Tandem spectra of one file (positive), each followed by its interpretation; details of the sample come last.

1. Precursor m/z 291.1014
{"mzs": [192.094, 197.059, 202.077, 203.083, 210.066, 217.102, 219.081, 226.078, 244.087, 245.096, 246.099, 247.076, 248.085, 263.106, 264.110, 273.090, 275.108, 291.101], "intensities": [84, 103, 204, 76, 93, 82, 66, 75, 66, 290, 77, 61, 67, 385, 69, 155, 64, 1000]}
Ion formula C19H15O3+; adduct and structure open. Estimated probability 1.00. Eluted at 2.9 min.
Assigned peaks: 197.059 = C13H9O2+ | 202.077 = C16H10+• | 210.066 = C14H10O2+• | 217.102 = C17H13+ | 226.078 = C18H10+• | 245.096 = C18H13O+ | 247.076 = C17H11O2+ | 263.106 = C18H15O2+ | 273.090 = C19H13O2+ | 291.101 = C19H15O3+ precursor

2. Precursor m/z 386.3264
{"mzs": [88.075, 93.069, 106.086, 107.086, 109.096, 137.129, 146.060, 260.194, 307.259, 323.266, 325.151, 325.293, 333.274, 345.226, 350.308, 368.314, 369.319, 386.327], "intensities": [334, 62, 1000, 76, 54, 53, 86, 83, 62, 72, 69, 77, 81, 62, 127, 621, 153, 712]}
Ion formula C22H44NO4+; adduct and structure open. Class: Fatty Acyls. Estimated probability 0.99. Eluted at 5.7 min.
Assigned peaks: 88.075 = C4H10NO+ | 93.069 = C7H9+ | 106.086 = C4H12NO2+ | 368.314 = C22H42NO3+ | 386.327 = C22H44NO4+ precursor

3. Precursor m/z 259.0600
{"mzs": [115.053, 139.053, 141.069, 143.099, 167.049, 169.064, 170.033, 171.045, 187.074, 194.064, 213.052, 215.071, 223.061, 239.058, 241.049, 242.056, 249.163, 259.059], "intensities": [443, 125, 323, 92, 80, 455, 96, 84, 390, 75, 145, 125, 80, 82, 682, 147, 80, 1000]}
Ion formula C14H11O5+; adduct and structure open. Estimated probability 1.00. Eluted at 2.6 min.
Assigned peaks: 115.053 = C9H7+ | 141.069 = C11H9+ | 167.049 = C12H7O+ | 169.064 = C12H9O+ | 187.074 = C12H11O2+ | 241.049 = C14H9O4+ | 242.056 = C14H10O4+• | 259.059 = C14H11O5+ precursor

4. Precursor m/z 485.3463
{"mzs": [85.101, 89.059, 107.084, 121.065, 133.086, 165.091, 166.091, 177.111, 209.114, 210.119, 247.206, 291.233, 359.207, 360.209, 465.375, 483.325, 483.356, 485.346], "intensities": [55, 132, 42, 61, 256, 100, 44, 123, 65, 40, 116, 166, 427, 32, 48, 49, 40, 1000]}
Likely formula C27H48O7 ([M+H]+, ion C27H49O7+). Class: Benzene and substituted derivatives. Estimated probability 0.92. Eluted at 6.3 min.
Assigned peaks: 85.101 = C6H13+ | 121.065 = C8H9O+ | 165.091 = C10H13O2+ | 247.206 = C17H27O+ | 359.207 = C18H31O7+ | 485.346 = C27H49O7+ precursor
Possible structures for C27H48O7 [M+H]+ (probability): 0.26 CCCCCCC(C)(C)c1ccc(OCCOCCOCCOCCOCCOCCO)cc1 | 0.05 CCCCCCCCCc1ccc(OCCOCCOCCOCCOCCOCCO)cc1 | 0.69 something else

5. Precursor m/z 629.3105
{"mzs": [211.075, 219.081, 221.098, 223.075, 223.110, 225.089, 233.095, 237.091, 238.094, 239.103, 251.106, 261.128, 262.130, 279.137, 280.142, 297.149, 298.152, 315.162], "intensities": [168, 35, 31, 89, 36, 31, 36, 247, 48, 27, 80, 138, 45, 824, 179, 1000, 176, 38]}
Ion formula C38H45O8+; adduct and structure open. Estimated probability 0.99. Eluted at 3.1 min.
Assigned peaks: 211.075 = C14H11O2+ | 223.075 = C15H11O2+ | 237.091 = C16H13O2+ | 251.106 = C17H15O2+ | 261.128 = C19H17O+ | 279.137 = C19H19O2+ | 297.149 = C19H21O3+

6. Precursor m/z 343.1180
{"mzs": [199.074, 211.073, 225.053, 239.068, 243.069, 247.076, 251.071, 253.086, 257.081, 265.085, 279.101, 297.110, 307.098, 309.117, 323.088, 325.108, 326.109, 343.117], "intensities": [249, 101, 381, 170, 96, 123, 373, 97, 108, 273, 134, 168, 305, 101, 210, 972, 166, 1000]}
Ion formula C19H19O6+; adduct and structure open. Estimated probability 0.97. Eluted at 3.0 min.
Assigned peaks: 199.074 = C13H11O2+ | 225.053 = C14H9O3+ | 253.086 = C16H13O3+ | 257.081 = C15H13O4+ | 265.085 = C17H13O3+ | 279.101 = C18H15O3+ | 297.110 = C18H17O4+ | 325.108 = C19H17O5+ | 343.117 = C19H19O6+ precursor

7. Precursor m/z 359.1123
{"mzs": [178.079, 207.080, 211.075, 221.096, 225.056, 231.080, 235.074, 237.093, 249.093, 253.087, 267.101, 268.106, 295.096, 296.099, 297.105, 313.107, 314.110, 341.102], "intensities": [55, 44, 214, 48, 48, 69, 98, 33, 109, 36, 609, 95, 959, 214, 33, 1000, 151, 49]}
Likely formula C19H18O7 ([M+H]+, ion C19H19O7+). Estimated probability 0.97. Eluted at 2.8 min.
Assigned peaks: 207.080 = C15H11O+ | 211.075 = C14H11O2+ | 221.096 = C16H13O+ | 231.080 = C17H11O+ | 235.074 = C16H11O2+ | 267.101 = C17H15O3+ | 295.096 = C18H15O4+ | 313.107 = C18H17O5+ | 341.102 = C19H17O6+

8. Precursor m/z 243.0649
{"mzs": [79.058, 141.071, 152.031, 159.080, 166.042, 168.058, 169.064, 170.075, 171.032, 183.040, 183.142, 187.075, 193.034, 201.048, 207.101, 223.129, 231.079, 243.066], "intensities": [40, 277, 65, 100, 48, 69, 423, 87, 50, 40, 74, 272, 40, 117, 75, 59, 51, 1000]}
Ion formula C14H11O4+; adduct and structure open. Estimated probability 0.96. Eluted at 2.9 min.
Assigned peaks: 141.071 = C11H9+ | 159.080 = C11H11O+ | 169.064 = C12H9O+ | 187.075 = C12H11O2+ | 243.066 = C14H11O4+ precursor

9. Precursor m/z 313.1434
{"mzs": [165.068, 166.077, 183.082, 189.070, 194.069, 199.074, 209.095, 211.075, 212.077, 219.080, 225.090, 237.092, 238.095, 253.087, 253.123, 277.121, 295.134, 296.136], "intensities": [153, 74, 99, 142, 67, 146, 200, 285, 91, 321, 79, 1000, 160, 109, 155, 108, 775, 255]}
Likely formula C19H20O4 ([M+H]+, ion C19H21O4+). Estimated probability 0.95. Eluted at 3.4 min.
Assigned peaks: 199.074 = C13H11O2+ | 209.095 = C15H13O+ | 211.075 = C14H11O2+ | 219.080 = C16H11O+ | 225.090 = C15H13O2+ | 237.092 = C16H13O2+ | 253.123 = C17H17O2+ | 277.121 = C19H17O2+
Possible structures for C19H20O4 [M+H]+ (probability): 0.37 O=C1CCc2ccc(O)c(c2)-c2cc(ccc2O)CCC(O)C1 | 0.63 something else

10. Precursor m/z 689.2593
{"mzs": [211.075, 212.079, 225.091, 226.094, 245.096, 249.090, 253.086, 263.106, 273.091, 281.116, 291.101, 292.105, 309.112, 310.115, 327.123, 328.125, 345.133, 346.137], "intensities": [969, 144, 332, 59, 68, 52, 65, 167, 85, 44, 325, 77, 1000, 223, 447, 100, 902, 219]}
Ion formula C38H41O12+; adduct and structure open. Estimated probability 0.95. Eluted at 2.5 min.
Assigned peaks: 211.075 = C14H11O2+ | 225.091 = C15H13O2+ | 245.096 = C18H13O+ | 249.090 = C17H13O2+ | 253.086 = C16H13O3+ | 263.106 = C18H15O2+ | 273.091 = C19H13O2+ | 281.116 = C18H17O3+ | 291.101 = C19H15O3+ | 309.112 = C19H17O4+ | 327.123 = C19H19O5+ | 345.133 = C19H21O6+

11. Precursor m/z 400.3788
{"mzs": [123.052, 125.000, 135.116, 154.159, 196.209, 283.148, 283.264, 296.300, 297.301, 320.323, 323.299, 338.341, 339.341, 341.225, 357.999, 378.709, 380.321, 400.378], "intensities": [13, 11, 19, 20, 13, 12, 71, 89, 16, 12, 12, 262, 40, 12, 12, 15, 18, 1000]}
Ion formula C24H50NO3+; adduct and structure open. Estimated probability 0.90. Eluted at 6.0 min.
Assigned peaks: 135.116 = C10H15+ | 154.159 = C10H20N+ | 338.341 = C22H44NO+ | 400.378 = C24H50NO3+ precursor

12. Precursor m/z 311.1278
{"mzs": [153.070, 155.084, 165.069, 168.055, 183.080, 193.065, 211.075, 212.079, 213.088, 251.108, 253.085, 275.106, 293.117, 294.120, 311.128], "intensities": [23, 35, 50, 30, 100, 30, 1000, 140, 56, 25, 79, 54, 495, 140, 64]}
Ion formula C19H19O4+; adduct and structure open. Estimated probability 1.00. Eluted at 3.3 min.
Assigned peaks: 165.069 = C13H9+ | 183.080 = C13H11O+ | 211.075 = C14H11O2+ | 253.085 = C16H13O3+ | 275.106 = C19H15O2+ | 293.117 = C19H17O3+ | 311.128 = C19H19O4+ precursor

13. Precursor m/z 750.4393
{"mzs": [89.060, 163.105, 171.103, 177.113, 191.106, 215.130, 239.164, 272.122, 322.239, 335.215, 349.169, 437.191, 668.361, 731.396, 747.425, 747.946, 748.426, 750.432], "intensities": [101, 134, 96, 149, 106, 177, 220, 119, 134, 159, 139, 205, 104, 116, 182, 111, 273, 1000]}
Unassigned. Eluted at 5.0 min.

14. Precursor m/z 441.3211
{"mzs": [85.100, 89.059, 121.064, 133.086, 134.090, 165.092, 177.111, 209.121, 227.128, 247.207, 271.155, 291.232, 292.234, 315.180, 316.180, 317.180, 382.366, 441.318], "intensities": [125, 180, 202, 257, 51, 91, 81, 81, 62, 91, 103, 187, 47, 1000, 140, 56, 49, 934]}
Likely formula C25H44O6 ([M+H]+, ion C25H45O6+). Class: Benzene and substituted derivatives. Estimated probability 0.90. Eluted at 6.3 min.
Assigned peaks: 85.100 = C6H13+ | 121.064 = C8H9O+ | 291.232 = C19H31O2+ | 315.180 = C16H27O6+ | 441.318 = C25H45O6+ precursor
Possible structures for C25H44O6 [M+H]+ (probability): 0.23 CCCCCCC(C)(C)c1ccc(OCCOCCOCCOCCOCCO)cc1 | 0.22 CCCCCCCCCc1ccc(OCCOCCOCCOCCOCCO)cc1 | 0.55 something else

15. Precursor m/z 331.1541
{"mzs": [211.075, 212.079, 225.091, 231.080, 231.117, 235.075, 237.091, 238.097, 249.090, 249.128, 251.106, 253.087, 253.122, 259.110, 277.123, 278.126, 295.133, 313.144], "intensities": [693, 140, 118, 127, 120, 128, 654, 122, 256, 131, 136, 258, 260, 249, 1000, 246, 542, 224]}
Ion formula C19H23O5+; adduct and structure open. Estimated probability 1.00. Eluted at 2.7 min.
Assigned peaks: 211.075 = C14H11O2+ | 225.091 = C15H13O2+ | 231.080 = C17H11O+ | 231.117 = C18H15+ | 235.075 = C16H11O2+ | 237.091 = C16H13O2+ | 249.090 = C17H13O2+ | 249.128 = C18H17O+ | 251.106 = C17H15O2+ | 253.122 = C17H17O2+ | 259.110 = C19H15O+ | 277.123 = C19H17O2+ | 295.133 = C19H19O3+ | 313.144 = C19H21O4+

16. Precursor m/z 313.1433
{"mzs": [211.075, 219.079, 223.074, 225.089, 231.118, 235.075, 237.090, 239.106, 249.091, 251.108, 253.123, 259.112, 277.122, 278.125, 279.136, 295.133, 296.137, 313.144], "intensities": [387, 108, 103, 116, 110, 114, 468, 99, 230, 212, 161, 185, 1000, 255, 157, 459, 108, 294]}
Ion formula C19H21O4+; adduct and structure open. Estimated probability 1.00. Co-elutes with scan 15, which gives this ion as a fragment: possibly formed in the source. Eluted at 2.7 min.
Assigned peaks: 211.075 = C14H11O2+ | 219.079 = C16H11O+ | 223.074 = C15H11O2+ | 235.075 = C16H11O2+ | 237.090 = C16H13O2+ | 239.106 = C16H15O2+ | 249.091 = C17H13O2+ | 259.112 = C19H15O+ | 277.122 = C19H17O2+ | 295.133 = C19H19O3+ | 313.144 = C19H21O4+ precursor

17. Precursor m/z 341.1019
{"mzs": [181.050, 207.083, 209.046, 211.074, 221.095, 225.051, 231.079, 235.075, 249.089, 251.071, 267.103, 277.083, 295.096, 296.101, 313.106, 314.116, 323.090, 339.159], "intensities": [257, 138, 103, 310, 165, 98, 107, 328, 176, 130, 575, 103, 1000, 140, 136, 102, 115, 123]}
Ion formula C19H17O6+; adduct and structure open. Estimated probability 0.99. Eluted at 2.8 min.
Assigned peaks: 211.074 = C14H11O2+ | 221.095 = C16H13O+ | 231.079 = C17H11O+ | 235.075 = C16H11O2+ | 295.096 = C18H15O4+ | 313.106 = C18H17O5+ | 323.090 = C19H15O5+

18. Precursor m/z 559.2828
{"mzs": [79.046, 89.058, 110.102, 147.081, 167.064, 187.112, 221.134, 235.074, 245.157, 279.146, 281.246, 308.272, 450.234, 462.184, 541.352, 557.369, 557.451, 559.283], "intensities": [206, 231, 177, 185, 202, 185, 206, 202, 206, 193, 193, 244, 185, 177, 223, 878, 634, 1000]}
Unknown. Eluted at 5.7 min.

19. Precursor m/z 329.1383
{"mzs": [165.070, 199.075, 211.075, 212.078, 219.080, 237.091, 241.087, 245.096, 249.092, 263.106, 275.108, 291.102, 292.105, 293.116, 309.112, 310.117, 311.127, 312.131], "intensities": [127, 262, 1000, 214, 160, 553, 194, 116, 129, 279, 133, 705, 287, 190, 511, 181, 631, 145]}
Ion formula C19H21O5+; adduct and structure open. Estimated probability 1.00. Eluted at 2.9 min.
Assigned peaks: 165.070 = C13H9+ | 199.075 = C13H11O2+ | 211.075 = C14H11O2+ | 219.080 = C16H11O+ | 237.091 = C16H13O2+ | 241.087 = C15H13O3+ | 245.096 = C18H13O+ | 263.106 = C18H15O2+ | 293.116 = C19H17O3+ | 311.127 = C19H19O4+

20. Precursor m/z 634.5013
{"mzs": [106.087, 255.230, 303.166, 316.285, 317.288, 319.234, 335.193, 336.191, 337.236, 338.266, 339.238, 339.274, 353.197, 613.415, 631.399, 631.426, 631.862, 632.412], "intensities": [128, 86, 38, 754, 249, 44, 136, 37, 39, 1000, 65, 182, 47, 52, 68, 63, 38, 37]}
No confident match or formula. Eluted at 5.7 min.

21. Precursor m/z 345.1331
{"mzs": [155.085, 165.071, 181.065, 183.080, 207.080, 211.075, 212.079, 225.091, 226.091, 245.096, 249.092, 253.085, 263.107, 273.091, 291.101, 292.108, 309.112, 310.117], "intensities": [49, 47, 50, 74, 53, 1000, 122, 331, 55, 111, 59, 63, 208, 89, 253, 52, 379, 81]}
Ion formula C19H21O6+; adduct and structure open. Estimated probability 0.98. Eluted at 2.5 min.
Assigned peaks: 155.085 = C12H11+ | 181.065 = C13H9O+ | 183.080 = C13H11O+ | 207.080 = C15H11O+ | 211.075 = C14H11O2+ | 225.091 = C15H13O2+ | 245.096 = C18H13O+ | 249.092 = C17H13O2+ | 253.085 = C16H13O3+ | 263.107 = C18H15O2+ | 273.091 = C19H13O2+ | 291.101 = C19H15O3+ | 309.112 = C19H17O4+

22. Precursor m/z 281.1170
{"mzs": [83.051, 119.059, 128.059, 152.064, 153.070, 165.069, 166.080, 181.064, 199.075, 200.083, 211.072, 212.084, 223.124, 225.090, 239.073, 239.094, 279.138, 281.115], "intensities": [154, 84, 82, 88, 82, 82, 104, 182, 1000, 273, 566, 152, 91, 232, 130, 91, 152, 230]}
Ion formula C18H17O3+; adduct and structure open. Estimated probability 0.97. Eluted at 3.2 min.
Assigned peaks: 153.070 = C12H9+ | 165.069 = C13H9+ | 181.064 = C13H9O+ | 199.075 = C13H11O2+ | 200.083 = C13H12O2+• | 225.090 = C15H13O2+ | 281.115 = C18H17O3+ precursor

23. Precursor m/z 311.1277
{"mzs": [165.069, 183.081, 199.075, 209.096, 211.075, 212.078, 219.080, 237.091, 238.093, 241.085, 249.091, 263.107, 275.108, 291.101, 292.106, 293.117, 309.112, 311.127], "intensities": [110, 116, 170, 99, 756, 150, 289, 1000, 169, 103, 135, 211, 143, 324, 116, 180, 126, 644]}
Ion formula C19H19O4+; adduct and structure open. Estimated probability 0.92. Co-elutes with scan 19, which gives this ion as a fragment: possibly formed in the source. Eluted at 2.9 min.
Assigned peaks: 165.069 = C13H9+ | 199.075 = C13H11O2+ | 209.096 = C15H13O+ | 211.075 = C14H11O2+ | 219.080 = C16H11O+ | 237.091 = C16H13O2+ | 241.085 = C15H13O3+ | 249.091 = C17H13O2+ | 263.107 = C18H15O2+ | 293.117 = C19H17O3+ | 311.127 = C19H19O4+ precursor

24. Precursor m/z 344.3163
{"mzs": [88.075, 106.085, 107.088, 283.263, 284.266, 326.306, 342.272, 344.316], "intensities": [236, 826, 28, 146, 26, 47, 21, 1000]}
Ion formula C20H42NO3+; adduct and structure open. Class: Fatty Acyls. Estimated probability 1.00. Eluted at 6.5 min.
Assigned peaks: 88.075 = C4H10NO+ | 106.085 = C4H12NO2+ | 283.263 = C18H35O2+ | 344.316 = C20H42NO3+ precursor

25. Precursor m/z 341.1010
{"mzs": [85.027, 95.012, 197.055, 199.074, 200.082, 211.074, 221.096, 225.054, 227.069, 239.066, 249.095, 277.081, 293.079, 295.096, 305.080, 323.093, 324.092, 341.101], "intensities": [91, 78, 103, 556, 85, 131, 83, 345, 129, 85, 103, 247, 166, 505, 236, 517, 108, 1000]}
Likely formula C19H16O6 ([M+H]+, ion C19H17O6+). Estimated probability 0.93. Eluted at 3.4 min.
Assigned peaks: 85.027 = C4H5O2+ | 95.012 = C5H3O2+ | 199.074 = C13H11O2+ | 221.096 = C16H13O+ | 225.054 = C14H9O3+ | 227.069 = C14H11O3+ | 293.079 = C18H13O4+ | 295.096 = C18H15O4+ | 305.080 = C19H13O4+ | 341.101 = C19H17O6+ precursor

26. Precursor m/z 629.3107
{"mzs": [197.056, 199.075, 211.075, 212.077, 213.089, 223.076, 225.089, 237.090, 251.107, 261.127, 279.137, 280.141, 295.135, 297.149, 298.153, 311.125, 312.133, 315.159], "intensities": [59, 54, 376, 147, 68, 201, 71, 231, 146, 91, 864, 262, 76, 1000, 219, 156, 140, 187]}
Ion formula C38H45O8+; adduct and structure open. Estimated probability 0.99. Eluted at 3.7 min.
Assigned peaks: 199.075 = C13H11O2+ | 211.075 = C14H11O2+ | 237.090 = C16H13O2+ | 251.107 = C17H15O2+ | 261.127 = C19H17O+ | 279.137 = C19H19O2+ | 297.149 = C19H21O3+ | 315.159 = C19H23O4+

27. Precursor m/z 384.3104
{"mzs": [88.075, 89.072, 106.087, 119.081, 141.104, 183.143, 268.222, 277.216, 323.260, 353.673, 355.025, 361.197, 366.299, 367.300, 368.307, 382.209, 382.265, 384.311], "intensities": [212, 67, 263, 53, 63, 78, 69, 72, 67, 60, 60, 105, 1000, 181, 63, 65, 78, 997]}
Ion formula C22H42NO4+; adduct and structure open. Estimated probability 0.98. Eluted at 5.4 min.
Assigned peaks: 88.075 = C4H10NO+ | 106.087 = C4H12NO2+ | 366.299 = C22H40NO3+ | 384.311 = C22H42NO4+ precursor
